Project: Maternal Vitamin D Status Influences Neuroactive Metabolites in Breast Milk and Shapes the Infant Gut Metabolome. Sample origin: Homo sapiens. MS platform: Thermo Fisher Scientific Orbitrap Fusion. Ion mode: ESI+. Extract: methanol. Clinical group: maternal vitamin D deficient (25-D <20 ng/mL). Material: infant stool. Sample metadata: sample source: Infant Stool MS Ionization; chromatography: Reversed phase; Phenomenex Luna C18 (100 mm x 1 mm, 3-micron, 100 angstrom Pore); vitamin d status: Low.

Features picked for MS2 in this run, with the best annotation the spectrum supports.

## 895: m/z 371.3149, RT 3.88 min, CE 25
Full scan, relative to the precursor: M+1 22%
{"ions": [[71.086, 13, "C5H11+"], [101.060, 39, "C5H9O2+"], [102.063, 4], [111.044, 61, "C6H7O2+"], [112.047, 9], [129.054, 100, "C6H9O3+"], [130.058, 15], [147.065, 65, "C6H11O4+"], [148.068, 10], [259.190, 4, "C14H27O4+ (*OC(=O)CCCCC(=O)OCC(CC)CCCC)"]]}
Assignment: Level 2: Di(2-ethylhexyl) adipate | C22H42O4 | [M+H]+ | CCCCC(CC)COC(=O)CCCCC(=O)OCC(CC)CCCC Regioisomers cannot be ruled out by MS2.

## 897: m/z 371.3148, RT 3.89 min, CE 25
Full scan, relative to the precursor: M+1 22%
{"ions": [[71.086, 14, "C5H11+"], [101.060, 42, "C5H9O2+"], [102.063, 14], [111.044, 58, "C6H7O2+"], [112.047, 24], [129.054, 100, "C6H9O3+"], [130.058, 39], [147.065, 78, "C6H11O4+"], [148.068, 37], [149.070, 6]]}
Assignment: Tentative: Di(2-ethylhexyl) adipate (C22H42O4, [M+H]+), C(CCC(=O)OCC(CC)CCCC)CC(=O)OCC(CC)CCCC, or a close isomer. Compound class: Lipids and lipid-like molecules > Fatty Acyls.

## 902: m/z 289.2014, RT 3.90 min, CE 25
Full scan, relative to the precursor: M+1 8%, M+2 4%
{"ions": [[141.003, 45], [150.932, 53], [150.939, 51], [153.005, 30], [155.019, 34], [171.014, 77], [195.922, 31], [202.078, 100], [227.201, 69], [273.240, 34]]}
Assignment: Not annotated.

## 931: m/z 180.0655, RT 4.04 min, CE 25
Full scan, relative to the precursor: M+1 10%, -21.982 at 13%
{"ions": [[79.054, 6, "C6H7+"], [80.050, 9, "C5H6N+"], [106.065, 23, "C7H8N+"], [108.044, 100, "C6H6NO+"], [117.980, 7], [134.060, 38, "C8H8NO+"], [137.082, 14], [152.071, 71, "C8H10NO2+"], [162.091, 6], [180.065, 36, "precursor"]]}
Assignment: Ion formula C9H10NO3+; adduct and structure open. Estimated probability 1.00.
Ranked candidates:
  13% 2-[2-formyl-5-(hydroxymethyl)pyrrol-1-yl]propanoic acid, CC(C(=O)O)n1c(C=O)ccc1CO as [M+H-H2O]+ (in silico)
  11% CC1C(=O)OCc2ccc(C=O)n21 as [M+H]+
  76% something else

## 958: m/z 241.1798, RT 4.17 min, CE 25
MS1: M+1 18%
{"ions": [[55.054, 36, "C4H7+"], [57.070, 33, "C4H9+"], [83.049, 29, "C5H7O+"], [101.060, 100, "C5H9O2+"], [111.044, 53, "C6H7O2+"], [121.101, 26, "C9H13+"], [129.054, 43, "C6H9O3+"], [150.937, 28], [195.139, 25, "C12H19O2+"], [202.078, 73]]}
Assignment: Ion formula C14H25O3+; adduct and structure open. Estimated probability 0.99.

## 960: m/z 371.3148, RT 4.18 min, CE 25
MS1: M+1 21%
{"ions": [[71.086, 13, "C5H11+"], [83.049, 3, "C5H7O+"], [101.060, 35, "C5H9O2+"], [111.044, 62, "C6H7O2+"], [129.054, 100, "C6H9O3+"], [130.058, 4], [147.065, 70, "C6H11O4+"], [148.068, 3], [241.180, 3, "C14H25O3+ (*C(=O)CCCCC(=O)OCC(CC)CCCC)"], [259.190, 5, "C14H27O4+ (*OC(=O)CCCCC(=O)OCC(CC)CCCC)"]]}
Assignment: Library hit: Di(2-ethylhexyl) adipate; C22H42O4; [M+H]+; CCCCC(CC)COC(=O)CCCCC(=O)OCC(CC)CCCC. Compound class: Lipids and lipid-like molecules > Fatty Acyls.

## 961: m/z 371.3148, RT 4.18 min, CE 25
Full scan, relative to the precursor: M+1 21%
{"ions": [[71.086, 12, "C5H11+"], [101.060, 37, "C5H9O2+"], [102.063, 4], [111.044, 59, "C6H7O2+"], [112.047, 8], [129.054, 100, "C6H9O3+"], [130.058, 14], [147.065, 68, "C6H11O4+"], [148.068, 10], [259.190, 4, "C14H27O4+ (*OC(=O)CCCCC(=O)OCC(CC)CCCC)"]]}
Assignment: [M+H]+ of Di(2-ethylhexyl) adipate (C22H42O4); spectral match. CCCCC(CC)COC(=O)CCCCC(=O)OCC(CC)CCCC Stereochemistry is not determined.

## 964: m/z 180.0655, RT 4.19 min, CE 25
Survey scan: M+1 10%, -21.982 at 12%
{"ions": [[79.054, 7, "C6H7+"], [80.050, 9, "C5H6N+"], [106.065, 25, "C7H8N+"], [108.044, 100, "C6H6NO+"], [117.980, 8], [134.060, 39, "C8H8NO+"], [137.082, 12], [152.070, 66, "C8H10NO2+"], [162.091, 5], [180.065, 34, "precursor"]]}
Assignment: Ion formula C9H10NO3+; adduct and structure open. Estimated probability 1.00.
Ranked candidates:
  13% 2-[2-formyl-5-(hydroxymethyl)pyrrol-1-yl]propanoic acid, CC(C(=O)O)n1c(C=O)ccc1CO as [M+H-H2O]+ (in silico)
  11% CC1C(=O)OCc2ccc(C=O)n21 as [M+H]+
  76% something else

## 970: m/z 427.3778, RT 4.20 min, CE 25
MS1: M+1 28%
{"ions": [[71.086, 46, "C5H11+"], [85.101, 68, "C6H13+"], [101.060, 39, "C5H9O2+"], [111.044, 63, "C6H7O2+"], [129.055, 100, "C6H9O3+"], [147.065, 70, "C6H11O4+"], [167.055, 94], [168.055, 18], [269.211, 76, "C16H29O3+"], [287.222, 19, "C16H31O4+"]]}
Assignment: C26H51O4+; most likely C26H50O4 as [M+H]+. No structure assigned. Estimated probability 0.99.
Ranked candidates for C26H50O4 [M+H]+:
  21% bis(8-methylnonyl) hexanedioate, CC(C)CCCCCCCOC(=O)CCCCC(=O)OCCCCCCCC(C)C
  5% didecyl hexanedioate, CCCCCCCCCCOC(=O)CCCCC(=O)OCCCCCCCCCC
  4% CC(C)CCCC(C)CCOC(=O)CCCCC(=O)OCCC(C)CCCC(C)C (in silico)
  4% bis(5-methyl-2-propan-2-ylhexyl) hexanedioate, CC(C)CCC(COC(=O)CCCCC(=O)OCC(CCC(C)C)C(C)C)C(C)C
  4% bis(2-ethyloctyl) hexanedioate, CCCCCCC(CC)COC(=O)CCCCC(=O)OCC(CC)CCCCCC
  62% something else

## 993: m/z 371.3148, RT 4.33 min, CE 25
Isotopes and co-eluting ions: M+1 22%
{"ions": [[71.086, 12, "C5H11+"], [83.049, 3, "C5H7O+"], [101.060, 36, "C5H9O2+"], [111.044, 62, "C6H7O2+"], [129.055, 100, "C6H9O3+"], [130.058, 4], [147.065, 70, "C6H11O4+"], [148.068, 3], [241.180, 3, "C14H25O3+ (*C(=O)CCCCC(=O)OCC(CC)CCCC)"], [259.190, 5, "C14H27O4+ (*OC(=O)CCCCC(=O)OCC(CC)CCCC)"]]}
Assignment: [M+H]+, C22H42O4, CCCCC(CC)COC(=O)CCCCC(=O)OCC(CC)CCCC, Di(2-ethylhexyl) adipate [level 2]. Belongs to Lipids and lipid-like molecules / Fatty Acyls.

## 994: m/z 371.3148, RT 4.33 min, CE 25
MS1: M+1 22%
{"ions": [[71.086, 13, "C5H11+"], [101.060, 37, "C5H9O2+"], [102.063, 4], [111.044, 60, "C6H7O2+"], [112.047, 8], [129.054, 100, "C6H9O3+"], [130.058, 15], [147.065, 65, "C6H11O4+"], [148.068, 10], [259.190, 4, "C14H27O4+ (*OC(=O)CCCCC(=O)OCC(CC)CCCC)"]]}
Assignment: [M+H]+, C22H42O4, CCCCC(CC)COC(=O)CCCCC(=O)OCC(CC)CCCC, Di(2-ethylhexyl) adipate [level 2] Isomers are not excluded. Class: Lipids and lipid-like molecules / Fatty Acyls.

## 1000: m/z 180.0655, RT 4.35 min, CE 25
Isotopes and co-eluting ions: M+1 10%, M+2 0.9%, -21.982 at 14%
{"ions": [[79.054, 8, "C6H7+"], [80.050, 10, "C5H6N+"], [94.065, 7, "C6H8N+"], [106.065, 24, "C7H8N+"], [108.044, 100, "C6H6NO+"], [117.980, 8], [134.060, 41, "C8H8NO+"], [137.082, 12], [152.071, 67, "C8H10NO2+"], [180.065, 33, "precursor"]]}
Assignment: Ion formula C9H10NO3+; adduct and structure open. Estimated probability 1.00.
Ranked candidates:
  13% 2-[2-formyl-5-(hydroxymethyl)pyrrol-1-yl]propanoic acid, CC(C(=O)O)n1c(C=O)ccc1CO as [M+H-H2O]+ (in silico)
  11% CC1C(=O)OCc2ccc(C=O)n21 as [M+H]+
  76% something else

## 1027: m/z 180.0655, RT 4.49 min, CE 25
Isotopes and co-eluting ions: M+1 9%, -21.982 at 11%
{"ions": [[80.050, 10, "C5H6N+"], [94.065, 6, "C6H8N+"], [106.065, 25, "C7H8N+"], [108.044, 100, "C6H6NO+"], [116.972, 4], [117.980, 7], [134.060, 42, "C8H8NO+"], [137.082, 14], [152.071, 77, "C8H10NO2+"], [180.065, 31, "precursor"]]}
Assignment: Ion formula C9H10NO3+; adduct and structure open. Estimated probability 1.00.
Ranked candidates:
  13% 2-[2-formyl-5-(hydroxymethyl)pyrrol-1-yl]propanoic acid, CC(C(=O)O)n1c(C=O)ccc1CO as [M+H-H2O]+ (in silico)
  11% CC1C(=O)OCc2ccc(C=O)n21 as [M+H]+
  76% something else

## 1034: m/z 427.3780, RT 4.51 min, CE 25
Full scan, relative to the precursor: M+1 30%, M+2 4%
{"ions": [[71.086, 35, "C5H11+"], [85.101, 50, "C6H13+"], [101.060, 38, "C5H9O2+"], [111.044, 68, "C6H7O2+"], [129.055, 100, "C6H9O3+"], [147.065, 50, "C6H11O4+"], [149.045, 37], [167.055, 57], [202.078, 14], [269.211, 57, "C16H29O3+"]]}
Assignment: C26H51O4+; most likely C26H50O4 as [M+H]+. No structure assigned. Estimated probability 0.99.
Ranked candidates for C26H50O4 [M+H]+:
  21% bis(8-methylnonyl) hexanedioate, CC(C)CCCCCCCOC(=O)CCCCC(=O)OCCCCCCCC(C)C
  5% didecyl hexanedioate, CCCCCCCCCCOC(=O)CCCCC(=O)OCCCCCCCCCC
  4% CC(C)CCCC(C)CCOC(=O)CCCCC(=O)OCCC(C)CCCC(C)C (in silico)
  4% bis(5-methyl-2-propan-2-ylhexyl) hexanedioate, CC(C)CCC(COC(=O)CCCCC(=O)OCC(CCC(C)C)C(C)C)C(C)C
  4% bis(2-ethyloctyl) hexanedioate, CCCCCCC(CC)COC(=O)CCCCC(=O)OCC(CC)CCCCCC
  62% something else

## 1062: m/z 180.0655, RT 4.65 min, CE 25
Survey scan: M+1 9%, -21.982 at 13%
{"ions": [[79.054, 5, "C6H7+"], [80.050, 7, "C5H6N+"], [106.065, 21, "C7H8N+"], [108.044, 100, "C6H6NO+"], [116.972, 5], [117.980, 9], [134.060, 38, "C8H8NO+"], [137.082, 11], [152.071, 70, "C8H10NO2+"], [180.065, 28, "precursor"]]}
Assignment: Ion formula C9H10NO3+; adduct and structure open. Estimated probability 1.00.
Ranked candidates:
  13% 2-[2-formyl-5-(hydroxymethyl)pyrrol-1-yl]propanoic acid, CC(C(=O)O)n1c(C=O)ccc1CO as [M+H-H2O]+ (in silico)
  11% CC1C(=O)OCc2ccc(C=O)n21 as [M+H]+
  76% something else

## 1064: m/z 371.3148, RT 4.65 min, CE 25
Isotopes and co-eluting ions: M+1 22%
{"ions": [[71.086, 12, "C5H11+"], [101.060, 34, "C5H9O2+"], [111.044, 61, "C6H7O2+"], [112.047, 2], [129.055, 100, "C6H9O3+"], [130.058, 5], [147.065, 72, "C6H11O4+"], [148.068, 3], [241.180, 3, "C14H25O3+ (*C(=O)CCCCC(=O)OCC(CC)CCCC)"], [259.190, 5, "C14H27O4+ (*OC(=O)CCCCC(=O)OCC(CC)CCCC)"]]}
Assignment: [M+H]+, C22H42O4, CCCCC(CC)COC(=O)CCCCC(=O)OCC(CC)CCCC, Di(2-ethylhexyl) adipate [level 2] Stereochemistry is not determined. Class: Fatty Acyls.

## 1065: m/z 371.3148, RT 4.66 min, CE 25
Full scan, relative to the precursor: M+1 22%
{"ions": [[71.086, 12, "C5H11+"], [101.060, 37, "C5H9O2+"], [102.063, 4], [111.044, 61, "C6H7O2+"], [112.047, 8], [129.054, 100, "C6H9O3+"], [130.058, 14], [147.065, 65, "C6H11O4+"], [148.068, 10], [259.191, 4, "C14H27O4+ (*OC(=O)CCCCC(=O)OCC(CC)CCCC)"]]}
Assignment: Neutral formula C22H42O4 ([M+H]+); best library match Di(2-ethylhexyl) adipate, SMILES CCCCC(CC)COC(=O)CCCCC(=O)OCC(CC)CCCC. Compound class: Lipids and lipid-like molecules > Fatty Acyls.

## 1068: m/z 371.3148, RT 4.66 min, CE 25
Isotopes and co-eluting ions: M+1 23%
{"ions": [[71.086, 12, "C5H11+"], [101.060, 42, "C5H9O2+"], [102.063, 13], [111.044, 58, "C6H7O2+"], [112.047, 23], [129.055, 100, "C6H9O3+"], [130.058, 40], [147.065, 84, "C6H11O4+"], [148.068, 36], [149.070, 6]]}
Assignment: [M+H]+ of C22H42O4. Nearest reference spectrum Di(2-ethylhexyl) adipate, CCCCC(CC)COC(=O)CCCCC(=O)OCC(CC)CCCC; the fit is partial, so an isomer is as likely. Belongs to Lipids and lipid-like molecules / Fatty Acyls.

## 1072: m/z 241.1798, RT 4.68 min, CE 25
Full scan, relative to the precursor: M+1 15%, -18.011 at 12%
{"ions": [[54.051, 24], [55.054, 39, "C4H7+"], [57.070, 37, "C4H9+"], [69.070, 22, "C5H9+"], [71.086, 34, "C5H11+"], [101.060, 100, "C5H9O2+"], [111.044, 48, "C6H7O2+"], [129.054, 35, "C6H9O3+"], [202.078, 63], [205.122, 22]]}
Assignment: Ion formula C14H25O3+; adduct and structure open. Estimated probability 0.99.

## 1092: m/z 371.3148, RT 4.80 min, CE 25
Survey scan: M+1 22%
{"ions": [[71.086, 12, "C5H11+"], [83.049, 3, "C5H7O+"], [101.060, 34, "C5H9O2+"], [111.044, 59, "C6H7O2+"], [129.054, 100, "C6H9O3+"], [130.058, 4], [147.065, 71, "C6H11O4+"], [148.068, 3], [241.180, 3, "C14H25O3+ (*C(=O)CCCCC(=O)OCC(CC)CCCC)"], [259.190, 5, "C14H27O4+ (*OC(=O)CCCCC(=O)OCC(CC)CCCC)"]]}
Assignment: Di(2-ethylhexyl) adipate, C22H42O4, [M+H]+, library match (level 2). SMILES CCCCC(CC)COC(=O)CCCCC(=O)OCC(CC)CCCC

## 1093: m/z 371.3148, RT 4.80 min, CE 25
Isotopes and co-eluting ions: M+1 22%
{"ions": [[71.086, 12, "C5H11+"], [101.060, 38, "C5H9O2+"], [102.063, 4], [111.044, 62, "C6H7O2+"], [112.047, 8], [129.054, 100, "C6H9O3+"], [130.058, 15], [147.065, 64, "C6H11O4+"], [148.068, 10], [259.190, 4, "C14H27O4+ (*OC(=O)CCCCC(=O)OCC(CC)CCCC)"]]}
Assignment: C22H42O4, seen as [M+H]+. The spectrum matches Di(2-ethylhexyl) adipate, C(CCC)C(CC)COC(=O)CCCCC(=O)OCC(CC)CCCC (MSI level 2). Belongs to Fatty Acyls.

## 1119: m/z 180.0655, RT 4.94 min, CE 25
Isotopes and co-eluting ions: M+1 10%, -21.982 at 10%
{"ions": [[79.054, 7, "C6H7+"], [80.050, 10, "C5H6N+"], [95.060, 5], [106.065, 22, "C7H8N+"], [108.044, 100, "C6H6NO+"], [117.980, 11], [134.060, 40, "C8H8NO+"], [137.082, 16], [152.071, 70, "C8H10NO2+"], [180.065, 29, "precursor"]]}
Assignment: Ion formula C9H10NO3+; adduct and structure open. Estimated probability 1.00.
Ranked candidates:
  13% 2-[2-formyl-5-(hydroxymethyl)pyrrol-1-yl]propanoic acid, CC(C(=O)O)n1c(C=O)ccc1CO as [M+H-H2O]+ (in silico)
  11% CC1C(=O)OCc2ccc(C=O)n21 as [M+H]+
  76% something else

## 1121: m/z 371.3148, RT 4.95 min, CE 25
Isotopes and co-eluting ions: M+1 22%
{"ions": [[71.086, 15, "C5H11+"], [101.060, 43, "C5H9O2+"], [102.063, 15], [111.044, 59, "C6H7O2+"], [112.047, 24], [129.055, 100, "C6H9O3+"], [130.058, 41], [147.065, 86, "C6H11O4+"], [148.068, 36], [149.070, 6]]}
Assignment: Formula C22H42O4, ion [M+H]+. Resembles Di(2-ethylhexyl) adipate (CCCCC(CC)COC(=O)CCCCC(=O)OCC(CC)CCCC) but not peak for peak; possibly an isomer. Belongs to Fatty Acyls.

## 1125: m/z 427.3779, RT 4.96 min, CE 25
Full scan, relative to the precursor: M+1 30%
{"ions": [[71.086, 34, "C5H11+"], [85.101, 45, "C6H13+"], [101.060, 38, "C5H9O2+"], [111.044, 54, "C6H7O2+"], [129.055, 100, "C6H9O3+"], [147.065, 57, "C6H11O4+"], [149.045, 27], [167.055, 46], [269.211, 70, "C16H29O3+"], [287.222, 15, "C16H31O4+"]]}
Assignment: C26H51O4+; most likely C26H50O4 as [M+H]+. No structure assigned. Estimated probability 0.99.
Ranked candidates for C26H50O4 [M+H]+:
  21% bis(8-methylnonyl) hexanedioate, CC(C)CCCCCCCOC(=O)CCCCC(=O)OCCCCCCCC(C)C
  5% didecyl hexanedioate, CCCCCCCCCCOC(=O)CCCCC(=O)OCCCCCCCCCC
  4% CC(C)CCCC(C)CCOC(=O)CCCCC(=O)OCCC(C)CCCC(C)C (in silico)
  4% bis(5-methyl-2-propan-2-ylhexyl) hexanedioate, CC(C)CCC(COC(=O)CCCCC(=O)OCC(CCC(C)C)C(C)C)C(C)C
  4% bis(2-ethyloctyl) hexanedioate, CCCCCCC(CC)COC(=O)CCCCC(=O)OCC(CC)CCCCCC
  62% something else

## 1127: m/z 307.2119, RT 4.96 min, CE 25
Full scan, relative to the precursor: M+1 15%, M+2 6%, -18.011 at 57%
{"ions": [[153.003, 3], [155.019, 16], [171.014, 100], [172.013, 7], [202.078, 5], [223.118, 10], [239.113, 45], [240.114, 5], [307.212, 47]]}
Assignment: Not annotated.

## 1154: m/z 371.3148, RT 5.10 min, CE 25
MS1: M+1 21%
{"ions": [[71.086, 12, "C5H11+"], [83.049, 3, "C5H7O+"], [101.060, 35, "C5H9O2+"], [111.044, 61, "C6H7O2+"], [129.055, 100, "C6H9O3+"], [130.058, 4], [147.065, 70, "C6H11O4+"], [148.069, 3], [241.180, 3, "C14H25O3+ (*C(=O)CCCCC(=O)OCC(CC)CCCC)"], [259.190, 5, "C14H27O4+ (*OC(=O)CCCCC(=O)OCC(CC)CCCC)"]]}
Assignment: [M+H]+, C22H42O4, C(CC)CC(CC)COC(=O)CCCCC(=O)OCC(CC)CCCC, Di(2-ethylhexyl) adipate [level 2]. (Lipids and lipid-like molecules > Fatty Acyls)

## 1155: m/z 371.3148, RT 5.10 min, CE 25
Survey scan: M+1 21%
{"ions": [[71.086, 13, "C5H11+"], [83.049, 3, "C5H7O+"], [101.060, 38, "C5H9O2+"], [102.063, 4], [111.044, 60, "C6H7O2+"], [112.047, 9], [129.054, 100, "C6H9O3+"], [130.058, 14], [147.065, 65, "C6H11O4+"], [148.068, 9]]}
Assignment: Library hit: Di(2-ethylhexyl) adipate; C22H42O4; [M+H]+; CCCCC(CC)COC(=O)CCCCC(=O)OCC(CC)CCCC. No standard was run, so an isomer is possible.

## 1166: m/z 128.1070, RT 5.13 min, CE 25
{"ions": [[55.054, 15, "C4H7+"], [70.065, 8, "C4H8N+"], [81.070, 9, "C6H9+"], [82.065, 41, "C5H8N+"], [83.086, 10, "C6H11+"], [86.060, 69, "C4H8NO+"], [100.076, 27, "C5H10NO+"], [109.028, 15], [110.024, 9], [128.107, 100, "precursor"]]}
Assignment: Ion formula C7H14NO+; adduct and structure open. Estimated probability 0.99.

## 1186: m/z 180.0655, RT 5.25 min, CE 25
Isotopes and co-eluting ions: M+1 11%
{"ions": [[80.050, 8, "C5H6N+"], [95.061, 5], [106.065, 22, "C7H8N+"], [108.044, 100, "C6H6NO+"], [117.980, 9], [134.060, 46, "C8H8NO+"], [137.082, 16], [152.071, 76, "C8H10NO2+"], [162.091, 6], [180.065, 38, "precursor"]]}
Assignment: Ion formula C9H10NO3+; adduct and structure open. Estimated probability 1.00.
Ranked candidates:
  13% 2-[2-formyl-5-(hydroxymethyl)pyrrol-1-yl]propanoic acid, CC(C(=O)O)n1c(C=O)ccc1CO as [M+H-H2O]+ (in silico)
  11% CC1C(=O)OCc2ccc(C=O)n21 as [M+H]+
  76% something else

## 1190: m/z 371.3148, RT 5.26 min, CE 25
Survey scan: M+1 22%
{"ions": [[71.086, 12, "C5H11+"], [101.060, 34, "C5H9O2+"], [111.044, 61, "C6H7O2+"], [112.047, 3], [129.054, 100, "C6H9O3+"], [130.058, 4], [147.065, 72, "C6H11O4+"], [148.068, 3], [241.180, 4, "C14H25O3+ (*C(=O)CCCCC(=O)OCC(CC)CCCC)"], [259.190, 5, "C14H27O4+ (*OC(=O)CCCCC(=O)OCC(CC)CCCC)"]]}
Assignment: [M+H]+, C22H42O4, CCCCC(CC)COC(=O)CCCCC(=O)OCC(CC)CCCC, Di(2-ethylhexyl) adipate [level 2] No standard was run, so an isomer is possible.

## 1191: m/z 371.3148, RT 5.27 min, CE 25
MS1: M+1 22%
{"ions": [[71.086, 13, "C5H11+"], [83.049, 4, "C5H7O+"], [101.060, 40, "C5H9O2+"], [102.063, 4], [111.044, 62, "C6H7O2+"], [112.047, 9], [129.054, 100, "C6H9O3+"], [130.058, 15], [147.065, 64, "C6H11O4+"], [148.068, 9]]}
Assignment: Di(2-ethylhexyl) adipate, C22H42O4, [M+H]+, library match (level 2). SMILES CCCCC(CC)COC(=O)CCCCC(=O)OCC(CC)CCCC Isomers are not excluded. Belongs to Lipids and lipid-like molecules / Fatty Acyls.

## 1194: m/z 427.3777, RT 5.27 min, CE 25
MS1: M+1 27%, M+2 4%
{"ions": [[71.086, 37, "C5H11+"], [85.101, 54, "C6H13+"], [101.060, 37, "C5H9O2+"], [111.044, 56, "C6H7O2+"], [129.055, 100, "C6H9O3+"], [147.065, 53, "C6H11O4+"], [149.045, 34], [167.055, 62], [202.078, 13], [269.211, 68, "C16H29O3+"]]}
Assignment: C26H51O4+; most likely C26H50O4 as [M+H]+. No structure assigned. Likely class: Fatty Acyls. Estimated probability 0.99.
Ranked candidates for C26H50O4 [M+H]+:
  21% bis(8-methylnonyl) hexanedioate, CC(C)CCCCCCCOC(=O)CCCCC(=O)OCCCCCCCC(C)C
  5% didecyl hexanedioate, CCCCCCCCCCOC(=O)CCCCC(=O)OCCCCCCCCCC
  4% CC(C)CCCC(C)CCOC(=O)CCCCC(=O)OCCC(C)CCCC(C)C (in silico)
  4% bis(5-methyl-2-propan-2-ylhexyl) hexanedioate, CC(C)CCC(COC(=O)CCCCC(=O)OCC(CCC(C)C)C(C)C)C(C)C
  4% bis(2-ethyloctyl) hexanedioate, CCCCCCC(CC)COC(=O)CCCCC(=O)OCC(CC)CCCCCC
  62% something else

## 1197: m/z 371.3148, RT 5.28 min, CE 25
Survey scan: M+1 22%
{"ions": [[71.086, 16, "C5H11+"], [101.060, 45, "C5H9O2+"], [102.063, 14], [111.044, 58, "C6H7O2+"], [112.047, 25], [129.055, 100, "C6H9O3+"], [130.058, 41], [147.065, 81, "C6H11O4+"], [148.068, 36], [149.070, 6]]}
Assignment: Tentative: Di(2-ethylhexyl) adipate (C22H42O4, [M+H]+), CCCCC(CC)COC(=O)CCCCC(=O)OCC(CC)CCCC, or a close isomer.

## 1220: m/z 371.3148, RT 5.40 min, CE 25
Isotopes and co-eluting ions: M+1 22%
{"ions": [[71.086, 11, "C5H11+"], [101.060, 34, "C5H9O2+"], [111.044, 59, "C6H7O2+"], [112.047, 2], [129.054, 100, "C6H9O3+"], [130.058, 4], [147.065, 72, "C6H11O4+"], [148.068, 3], [241.180, 3, "C14H25O3+ (*C(=O)CCCCC(=O)OCC(CC)CCCC)"], [259.190, 6, "C14H27O4+ (*OC(=O)CCCCC(=O)OCC(CC)CCCC)"]]}
Assignment: Neutral formula C22H42O4 ([M+H]+); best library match Di(2-ethylhexyl) adipate, SMILES CCCCC(CC)COC(=O)CCCCC(=O)OCC(CC)CCCC. No standard was run, so an isomer is possible.

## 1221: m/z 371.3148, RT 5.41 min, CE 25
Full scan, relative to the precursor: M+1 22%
{"ions": [[71.086, 13, "C5H11+"], [83.049, 4, "C5H7O+"], [101.060, 37, "C5H9O2+"], [102.063, 4], [111.044, 60, "C6H7O2+"], [112.047, 8], [129.054, 100, "C6H9O3+"], [130.058, 14], [147.065, 67, "C6H11O4+"], [148.068, 10]]}
Assignment: C22H42O4, seen as [M+H]+. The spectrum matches Di(2-ethylhexyl) adipate, CCCCC(CC)COC(=O)CCCCC(=O)OCC(CC)CCCC (MSI level 2). Isomers are not excluded. Class: Lipids and lipid-like molecules / Fatty Acyls.

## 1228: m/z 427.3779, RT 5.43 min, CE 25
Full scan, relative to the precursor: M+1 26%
{"ions": [[71.086, 36, "C5H11+"], [85.101, 52, "C6H13+"], [101.060, 43, "C5H9O2+"], [111.044, 66, "C6H7O2+"], [129.055, 100, "C6H9O3+"], [147.065, 51, "C6H11O4+"], [149.045, 33], [167.055, 50], [269.211, 58, "C16H29O3+"], [287.222, 13, "C16H31O4+"]]}
Assignment: C26H51O4+; most likely C26H50O4 as [M+H]+. No structure assigned. Likely class: Fatty Acyls. Estimated probability 0.99.
Ranked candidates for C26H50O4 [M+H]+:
  21% bis(8-methylnonyl) hexanedioate, CC(C)CCCCCCCOC(=O)CCCCC(=O)OCCCCCCCC(C)C
  5% didecyl hexanedioate, CCCCCCCCCCOC(=O)CCCCC(=O)OCCCCCCCCCC
  4% CC(C)CCCC(C)CCOC(=O)CCCCC(=O)OCCC(C)CCCC(C)C (in silico)
  4% bis(5-methyl-2-propan-2-ylhexyl) hexanedioate, CC(C)CCC(COC(=O)CCCCC(=O)OCC(CCC(C)C)C(C)C)C(C)C
  4% bis(2-ethyloctyl) hexanedioate, CCCCCCC(CC)COC(=O)CCCCC(=O)OCC(CC)CCCCCC
  62% something else

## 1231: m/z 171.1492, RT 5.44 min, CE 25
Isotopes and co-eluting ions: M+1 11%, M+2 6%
{"ions": [[55.054, 17, "C4H7+"], [72.044, 46, "C3H6NO+"], [79.054, 17, "C6H7+"], [83.085, 30, "C6H11+"], [89.071, 50, "C3H9N2O+"], [97.065, 17, "C6H9O+"], [111.044, 25], [125.096, 16, "C8H13O+"], [153.091, 16], [171.149, 100, "precursor"]]}
Assignment: Ion formula C9H19N2O+; adduct and structure open. Estimated probability 0.93.

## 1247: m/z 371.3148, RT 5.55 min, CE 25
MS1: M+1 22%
{"ions": [[71.086, 12, "C5H11+"], [83.049, 3, "C5H7O+"], [101.060, 34, "C5H9O2+"], [111.044, 61, "C6H7O2+"], [129.055, 100, "C6H9O3+"], [130.058, 4], [147.065, 69, "C6H11O4+"], [148.068, 3], [241.180, 3, "C14H25O3+ (*C(=O)CCCCC(=O)OCC(CC)CCCC)"], [259.190, 5, "C14H27O4+ (*OC(=O)CCCCC(=O)OCC(CC)CCCC)"]]}
Assignment: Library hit: Di(2-ethylhexyl) adipate; C22H42O4; [M+H]+; CCCCC(CC)COC(=O)CCCCC(=O)OCC(CC)CCCC. Class: Lipids and lipid-like molecules > Fatty Acyls.
